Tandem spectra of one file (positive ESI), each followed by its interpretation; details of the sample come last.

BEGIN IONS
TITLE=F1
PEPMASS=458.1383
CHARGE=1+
228.048 100 C13H10NOS+
315.080 99 C16H15N2O3S+
116.071 47 C5H10NO2+
274.054 44 C14H12NO3S+
343.075 31 C17H15N2O4S+
256.043 25 C14H10NO2S+
316.084 17
229.052 14
70.066 13 C4H8N+
114.092 10 C6H12NO+
59.050 9 C3H7O+
131.118 8 C6H15N2O+
149.096 8 C10H13O+
131.070 7 C6H11O3+
81.070 7 C6H9+
344.078 6
275.057 6
126.022 6 C2H8NO3S+
137.096 5 C9H13O+
93.070 5 C7H9+
109.101 5 C8H13+
107.086 5 C8H11+
END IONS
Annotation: Best formula C22H23N3O6S as [M+H]+; not identified further. Retention time: 217 s.

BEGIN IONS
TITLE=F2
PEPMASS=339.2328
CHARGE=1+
257.154 100 C17H21O2+ (C6H10 lost)
339.233 93 precursor
85.029 89 C4H5O2+
321.222 56 C23H29O+ (H2O lost)
95.086 55 C7H11+
81.070 50 C6H9+
109.101 48 C8H13+
258.059 46
121.101 35
123.117 35 C9H15+
239.143 32 C17H19O+
107.086 29 C8H11+
149.133 28 C11H17+
93.070 26 C7H9+
231.138 25 C15H19O2+
83.086 24 C6H11+
195.117 24 C15H15+
135.117 22 C10H15+
283.170 22 C19H23O2+ (C4H8 lost)
69.070 21 C5H9+
171.117 20 C13H15+
271.169 19 C18H23O2+ (C5H8 lost)
END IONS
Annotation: Ion formula probably C23H31O2+. This ion alone may not settle the call. Retention time: 216 s.

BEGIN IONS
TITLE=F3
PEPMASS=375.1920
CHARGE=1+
216.102 100 C13H14NO2+
228.048 44
182.118 28 C10H16NO2+
278.115 17 C15H18O5+•
81.070 14 C6H9+
263.092 13 C14H15O5+
114.055 13 C5H8NO2+
217.106 12
86.097 12 C5H12N+
95.086 12 C7H11+
274.053 11
126.022 9
121.101 9
93.070 9 C7H9+
107.086 8 C8H11+
109.065 7 C7H9O+
69.070 7 C5H9+
329.187 7 C19H25N2O3+ (CH2O2 lost)
70.066 6 C4H8N+
91.054 6 C7H7+
97.065 6 C6H9O+
109.101 6 C8H13+
END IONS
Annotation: C20H27N2O5+; most likely C20H26N2O5 as [M+H]+. No structure assigned. Class: Carboxylic acids and derivatives. Retention time: 219 s.

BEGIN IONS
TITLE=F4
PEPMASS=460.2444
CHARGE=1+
120.081 100 C8H10N+
116.071 39 C5H10NO2+
130.050 21 C5H8NO3+
263.139 14 C14H19N2O3+
170.118 14 C9H16NO2+
148.061 8 C5H10NO4+
84.045 8 C4H6NO+
86.097 7 C5H12N+
102.055 6 C4H8NO2+
121.084 6
198.113 6 C10H16NO3+
70.066 6 C4H8N+
126.022 5
81.070 4
172.133 3
END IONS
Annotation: C24H34N3O6+; most likely C24H33N3O6 as [M+H]+. No structure assigned. Retention time: 204 s.

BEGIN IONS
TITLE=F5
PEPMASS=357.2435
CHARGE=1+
339.232 100 C23H31O2+ (H2O lost)
357.243 79 precursor
321.222 50 C23H29O+ (2 H2O lost)
95.086 36 C7H11+
81.070 29 C6H9+
340.236 28
213.128 24 C15H17O+
93.070 24 C7H9+
109.101 20 C8H13+
121.101 20
107.086 20 C8H11+
119.086 19 C9H11+
159.117 17 C12H15+
229.123 16 C15H17O2+
171.117 14 C13H15+
239.143 14 C17H19O+
157.102 13 C12H13+
322.225 13
185.133 13 C14H17+
211.148 13 C16H19+
97.065 12 C6H9O+
105.070 12 C8H9+
END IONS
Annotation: Ion formula C23H33O3+; adduct and structure open. Class: Steroids and steroid derivatives. Retention time: 215 s.

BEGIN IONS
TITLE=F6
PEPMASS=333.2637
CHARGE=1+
279.232 100 C18H31O2+ (3 H2O lost)
81.070 71 C6H9+
95.086 64 C7H11+
149.060 49
67.055 41 C5H7+
109.101 28 C8H13+
150.063 25
123.117 24 C9H15+
280.236 20
85.101 20 C6H13+
113.096 18 C7H13O+
149.133 18 C11H17+
121.101 17
261.222 17 C18H29O+ (H8O4 lost)
133.101 15 C10H13+
137.133 15 C10H17+
69.070 14 C5H9+
135.117 12 C10H15+
107.086 12 C8H11+
147.117 12 C11H15+
93.070 12 C7H9+
83.086 11 C6H11+
END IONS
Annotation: C18H37O5+; most likely C18H36O5 as [M+H]+. No structure assigned. Class: Fatty Acyls. Retention time: 231 s.
Ranked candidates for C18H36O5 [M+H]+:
CCCCCC(O)C(O)CC(O)CCCCCCCCC(=O)O (in silico) 5%
9,10,13-trihydroxystearic acid, CCCCCC(O)CCC(O)C(O)CCCCCCCC(=O)O 4%
9,12,13-trihydroxyoctadecanoic acid, CCCCCC(O)C(O)CCC(O)CCCCCCCC(=O)O (in silico) 3%
none of these 88%

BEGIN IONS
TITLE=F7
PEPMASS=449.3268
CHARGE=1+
271.206 100 C19H27O+
253.195 67
395.295 50 C27H39O2+ (3 H2O lost)
255.211 38 C19H27+
81.070 32 C6H9+
107.086 31 C8H11+
95.086 29 C7H11+
145.101 24 C11H13+
159.117 23 C12H15+
413.305 23 C27H41O3+ (2 H2O lost)
121.101 22
131.086 20 C10H11+
147.117 19 C11H15+
109.101 19 C8H13+
272.210 19
157.101 19 C12H13+
213.164 18 C16H21+
289.217 18 C19H29O2+
273.222 18 C19H29O+
231.175 18 C16H23O+
133.101 17 C10H13+
185.133 17 C14H17+
END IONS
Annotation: Ion formula C27H45O5+; adduct and structure open. Class: Steroids and steroid derivatives. Retention time: 201 s.
Ranked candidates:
CC(CCC(O)C(C)C1C(O)CC2C3C(O)CC4CC(O)CCC4(C)C3CCC21C)C(=O)O as [M+H-H2O]+ 17%
CC(CCC(O)C(C)C1CCC2C3C(O)CC4CC(O)CCC4(C)C3CC(O)C12C)C(=O)O as [M+H-H2O]+ 9%
CC1CCC(C(C)C2CCC3C4C(O)CC5CC(O)CCC5(C)C4CC(O)C23C)OC1=O as [M+H]+ 3%
CC(CCC(O)C(C)C(=O)O)C1C(O)CC2C3C(O)CC4CC(O)CCC4(C)C3CCC21C as [M+H-H2O]+ 3%
none of these 68%

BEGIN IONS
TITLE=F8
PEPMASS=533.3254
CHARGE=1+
126.022 100 C2H8NO3S+
337.253 47
162.055 46
401.305 38
462.268 34 C26H40NO4S+ (H9NO3 lost)
208.064 34 C7H14NO4S+
121.101 30
85.029 27
111.081 25
147.117 24 C11H15+
133.101 22 C10H13+
81.070 22 C6H9+
213.164 22 C16H21+
95.086 21 C7H11+
159.117 21 C12H15+
107.086 20 C8H11+
142.939 20
109.101 20 C8H13+
145.101 19 C11H13+
86.097 19
196.028 16
209.133 16
END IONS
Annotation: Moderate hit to Taurocholic acid, OS(=O)(=O)CCN=C(O)CCC(C)C1CCC2C3C(O)CC4CC(O)CCC4(C)C3CC(O)C12C; C26H45NO7S as [M+NH4]+. The formula is firmer than the structure. Could also be (((3a,7a,22S)-3,7,22-trihydroxy-24-oxocholan-24-yl)amino)ethanesulfonic acid (CC(CC(O)C(=O)NCCS(=O)(=O)O)C1CCC2C3C(O)CC4CC(O)CCC4(C)C3CCC12C). Compound class: Steroids and steroid derivatives. Retention time: 211 s.

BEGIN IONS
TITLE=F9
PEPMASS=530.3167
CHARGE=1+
124.043 100 C3H10NO2S+
253.195 52 C19H25+
255.211 35 C19H27+
271.206 23 C19H27O+
194.048 19 C6H12NO4S+
335.237 18 C24H31O+
293.227 13
120.081 10 C8H10N+
254.199 9
116.071 9 C5H10NO2+
222.080 9 C8H16NO4S+
159.117 8 C12H15+
145.101 8 C11H13+
227.143 8 C16H19O+
317.227 8 C24H29+
199.148 8 C15H19+
147.117 7 C11H15+
256.214 7
95.086 6 C7H11+
283.242 6 C21H31+
209.133 6 C16H17+
107.086 5 C8H11+
END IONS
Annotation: C27H48NO7S+; most likely C27H47NO7S as [M+H]+. No structure assigned. Class: Steroids and steroid derivatives. Retention time: 209 s.

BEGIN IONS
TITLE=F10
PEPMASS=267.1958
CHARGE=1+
249.185 100 C16H25O2+ (H2O lost)
121.101 57
137.096 34 C9H13O+
133.101 30 C10H13+
93.070 26 C7H9+
81.070 25 C6H9+
231.175 24 C16H23O+ (2 H2O lost)
151.112 24 C10H15O+
135.117 22 C10H15+
107.086 21 C8H11+
250.189 21
95.086 20 C7H11+
267.196 20 precursor
119.086 19 C9H11+
67.055 17 C5H7+
147.117 16 C11H15+
83.086 16 C6H11+
213.164 15 C16H21+ (3 H2O lost)
79.054 14 C6H7+
91.054 12 C7H7+
123.081 11 C8H11O+
149.096 11 C10H13O+
END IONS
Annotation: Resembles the [M+H-2H2O]+ spectrum of FA 18:2;O3 (m/z 293.2111); the precursor differs by -C2H2. Ion formula C16H27O3+. Treat the relationship as a lead only. Retention time: 225 s.

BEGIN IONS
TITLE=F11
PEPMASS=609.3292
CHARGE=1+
166.086 100 C9H12NO2+
168.102 45 C9H14NO2+
148.076 24 C9H10NO+
180.102 21 C10H14NO2+
167.090 18
291.171 17 C16H23N2O3+
293.186 16 C16H25N2O3+
150.092 13 C9H12NO+
197.081 12 C10H13O4+
292.174 8
273.160 7 C16H21N2O2+
275.176 7 C16H23N2O2+
108.081 6 C7H10N+
301.155 6 C17H21N2O3+
303.170 5 C17H23N2O3+
169.105 4
149.079 4
319.165 4
END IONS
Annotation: Ion formula C33H45N4O7+; adduct and structure open. Class: Tetrapyrroles and derivatives. Retention time: 226 s.

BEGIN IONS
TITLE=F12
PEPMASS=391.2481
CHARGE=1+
149.024 100 C8H5O3+
373.237 48 C23H33O4+ (H2O lost)
81.070 34 C6H9+
297.185 34 C20H25O2+ (C3H10O3 lost)
107.086 34 C8H11+
109.101 32 C8H13+
95.086 32 C7H11+
121.101 29
93.070 25 C7H9+
133.101 24 C10H13+
139.112 21 C9H15O+
135.080 20 C9H11O+
71.086 20 C5H11+
277.216 20 C18H29O2+
275.201 19 C18H27O2+
119.086 19 C9H11+
67.055 18 C5H7+
337.217 18 C23H29O2+ (3 H2O lost)
97.065 17 C6H9O+
135.117 16 C10H15+
123.117 16 C9H15+
147.117 16 C11H15+
END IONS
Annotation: Level 4: C23H35O5+. Retention time: 206 s.

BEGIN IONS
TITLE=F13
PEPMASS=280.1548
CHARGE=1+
86.097 100 C5H12N+
234.149 69 C14H20NO2+ (CH2O2 lost)
132.102 12 C6H14NO2+
95.086 12 C7H11+
81.070 11 C6H9+
235.153 10
69.070 10 C5H9+
121.065 7 C8H9O+
67.055 7 C5H7+
109.101 7 C8H13+
263.165 6
121.102 6
219.175 6
107.086 5 C8H11+
87.100 5
93.070 4
119.086 4
135.117 3
105.070 3
149.024 3
END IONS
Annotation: Ion formula C15H22NO4+; adduct and structure open. Class: Carboxylic acids and derivatives. Retention time: 206 s.

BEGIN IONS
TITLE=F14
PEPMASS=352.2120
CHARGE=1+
123.117 100 C9H15+
195.065 77 C10H11O4+
121.101 66
81.070 59 C6H9+
299.165 59 C19H23O3+ (2 H2O + NH3 lost)
177.055 58 C10H9O3+
95.086 54 C7H11+
109.101 54 C8H13+
188.071 49 C11H10NO2+
275.128 47 C16H19O4+ (C3H11NO lost)
107.086 46 C8H11+
69.070 42 C5H9+
93.070 40 C7H9+
119.086 40 C9H11+
229.123 37
317.175 36 C19H25O4+ (H2O + NH3 lost)
137.096 33 C9H13O+
271.170 33 C18H23O2+ (CH7NO3 lost)
317.211 32
135.117 31 C10H15+
133.101 30 C10H13+
159.117 29 C12H15+
END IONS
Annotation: Ion formula C19H30NO5+; adduct and structure open. Retention time: 199 s.

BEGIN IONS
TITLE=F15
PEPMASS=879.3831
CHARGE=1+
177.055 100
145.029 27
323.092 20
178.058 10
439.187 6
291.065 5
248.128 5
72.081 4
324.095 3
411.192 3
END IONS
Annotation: No annotation. Retention time: 207 s.

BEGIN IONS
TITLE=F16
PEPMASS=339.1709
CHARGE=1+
144.081 100 C10H10N+
137.060 13 C8H9O2+
145.084 11
161.108 7 C10H13N2+
339.171 4 precursor
END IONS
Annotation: C20H23N2O3+; most likely C20H22N2O3 as [M+H]+. No structure assigned. Retention time: 220 s.
Ranked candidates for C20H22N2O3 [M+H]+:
COc1cc(CCC(=O)NCCc2c[nH]c3ccccc23)ccc1O (in silico) 22%
none of these 78%

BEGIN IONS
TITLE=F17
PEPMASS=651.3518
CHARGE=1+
70.066 100 C4H8N+
263.139 95 C14H19N2O3+
86.097 71 C5H12N+
231.113 42 C13H15N2O2+
276.135 41 C14H18N3O3+
248.140 38 C13H18N3O2+
389.219 34 C20H29N4O4+
167.071 34 C9H11O3+
120.081 30 C8H10N+
230.129 26 C13H16N3O+
267.171 24 C14H23N2O3+
215.071 22 C13H11O3+
351.123 20 C21H19O5+
258.124 18 C14H16N3O2+
259.108 13 C14H15N2O3+
369.134 13 C21H21O6+
264.143 12
250.144 11
186.092 10 C12H12NO+
181.050 9 C9H9O4+
116.071 7 C5H10NO2+
372.192 7 C20H26N3O4+
END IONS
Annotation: C34H47N6O7+; most likely C34H46N6O7 as [M+H]+. No structure assigned. Class: Polypeptides. Retention time: 194 s.

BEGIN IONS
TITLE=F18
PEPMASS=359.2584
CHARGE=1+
341.248 100 C23H33O2+ (H2O lost)
324.290 80
72.081 78
341.317 77
163.076 35 C10H11O2+
342.251 29
81.070 21 C6H9+
171.117 19 C13H15+
323.237 18 C23H31O+ (2 H2O lost)
325.293 18
95.086 17 C7H11+
344.259 17
342.320 16
213.128 16 C15H17O+
67.055 14 C5H7+
159.117 13 C12H15+
213.164 13 C16H21+
281.227 13 C21H29+ (C2H6O3 lost)
105.034 13 C7H5O+
359.259 12 precursor
109.101 12 C8H13+
231.138 11 C15H19O2+
END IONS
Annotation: Ion formula C23H35O3+; adduct and structure open. Retention time: 230 s.

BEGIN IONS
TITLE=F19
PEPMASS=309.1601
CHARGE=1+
144.081 100 C10H10N+
81.070 11 C6H9+
95.086 10 C7H11+
145.084 10
107.049 9 C7H7O+
109.101 7 C8H13+
161.108 6 C10H13N2+
93.070 6 C7H9+
69.070 5 C5H9+
107.086 5 C8H11+
121.101 5
67.055 4 C5H7+
275.201 4
83.086 4
97.101 4
309.159 4 precursor
135.117 3
55.055 3
123.117 3
293.211 3
119.086 3
147.117 3
END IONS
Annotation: C19H21N2O2+; most likely C19H20N2O2 as [M+H]+. No structure assigned. Class: Indoles and derivatives. Retention time: 218 s.
Ranked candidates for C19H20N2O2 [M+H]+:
3-(4-hydroxyphenyl)-N-[2-(1H-indol-3-yl)ethyl]propanamide, O=C(CCc1ccc(O)cc1)NCCc1c[nH]c2ccccc12 (in silico) 17%
none of these 83%

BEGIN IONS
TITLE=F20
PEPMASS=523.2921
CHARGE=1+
70.066 100 C4H8N+
263.139 95 C14H19N2O3+
120.081 24 C8H10N+
86.097 15 C5H12N+
264.143 13
233.165 10 C14H21N2O+
251.139 5 C13H19N2O3+
71.069 5
116.071 4 C5H10NO2+
133.061 4
261.160 4
297.145 3
END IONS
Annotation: C29H39N4O5+; most likely C29H38N4O5 as [M+H]+. No structure assigned. Retention time: 192 s.
Ranked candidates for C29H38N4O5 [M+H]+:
CCC(C)C(NC(=O)C(N)Cc1ccccc1)C(=O)N1CCCC1C(=O)NC(Cc1ccccc1)C(=O)O (in silico) 5%
CC(C)CC(N)C(=O)NC(Cc1ccccc1)C(=O)N1CCCC1C(=O)NC(Cc1ccccc1)C(=O)O (in silico) 5%
CC(C)CC(NC(=O)C(N)Cc1ccccc1)C(=O)N1CCCC1C(=O)NC(Cc1ccccc1)C(=O)O (in silico) 3%
none of these 87%

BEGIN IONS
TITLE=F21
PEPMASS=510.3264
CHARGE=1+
277.217 100 C18H29O2+
130.065 50
120.066 45
125.096 44 C8H13O+
81.070 40 C6H9+
195.138 39 C12H19O2+
97.101 33 C7H13+
151.112 33 C10H15O+
189.112 32 C9H17O4+
71.086 32 C5H11+
95.086 32 C7H11+
99.081 31 C6H11O+
109.101 31 C8H13+
118.086 30
107.086 27 C8H11+
295.227 27
149.133 27 C11H17+
67.055 25 C5H7+
93.070 25 C7H9+
161.133 25 C12H17+
135.117 25 C10H15+
133.101 24 C10H13+
END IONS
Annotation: Ion formula C24H48NO10+; adduct and structure open. Retention time: 205 s.

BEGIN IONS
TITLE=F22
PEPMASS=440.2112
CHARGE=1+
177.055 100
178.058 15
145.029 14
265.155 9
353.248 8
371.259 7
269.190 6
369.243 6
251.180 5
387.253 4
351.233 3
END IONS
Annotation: Unassigned. Retention time: 199 s.

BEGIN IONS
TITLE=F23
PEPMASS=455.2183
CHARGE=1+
177.055 100 C10H9O3+
279.171 30 C15H23N2O3+
145.029 20 C9H5O2+
149.096 12 C10H13O+
178.058 10
191.070 9 C11H11O3+
280.174 5
95.086 5 C7H11+
86.097 5 C5H12N+
109.101 4 C8H13+
81.070 4 C6H9+
107.086 4 C8H11+
121.101 4
241.195 3
147.117 3
END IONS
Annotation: C25H31N2O6+; most likely C25H30N2O6 as [M+H]+. No structure assigned. Class: Cinnamic acids and derivatives. Retention time: 202 s.

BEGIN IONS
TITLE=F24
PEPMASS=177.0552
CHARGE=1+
145.029 100 C9H5O2+ (CH4O lost)
177.055 45 precursor
117.034 28 C8H5O+ (C2H4O2 lost)
119.049 20 C8H7O+ (C2H2O2 lost)
91.054 13 C7H7+ (C3H2O3 lost)
149.060 13 C9H9O2+ (CO lost)
128.951 12
58.066 12
131.974 11
88.022 9
149.024 8 C8H5O3+ (C2H4 lost)
121.101 8
95.086 8
141.091 7
161.109 7
73.029 7 C3H5O2+
133.102 7
146.032 6
105.033 6 C7H5O+ (C3H4O2 lost)
119.085 6
159.117 6
117.070 5
END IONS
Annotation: Ion formula C10H9O3+; adduct and structure open. Possibly formed in the source. Retention time: 195 s.

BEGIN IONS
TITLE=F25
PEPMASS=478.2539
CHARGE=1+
120.081 100 C8H10N+
116.071 41 C5H10NO2+
188.128 21 C9H18NO3+
263.139 13 C14H19N2O3+
121.084 9
86.097 9 C5H12N+
70.066 8 C4H8N+
216.123 7 C10H18NO4+
234.149 6 C14H20NO2+
126.022 4
117.074 3
END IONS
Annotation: C24H36N3O7+; most likely C24H35N3O7 as [M+H]+. No structure assigned. Class: Carboxylic acids and derivatives. Retention time: 196 s.

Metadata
Organism: Mus musculus
MS platform: Q Exactive
Method: C18 positive mode DDA Q Exactive
Material: feces
Study: Maternal Infant Mouse Antibiotics
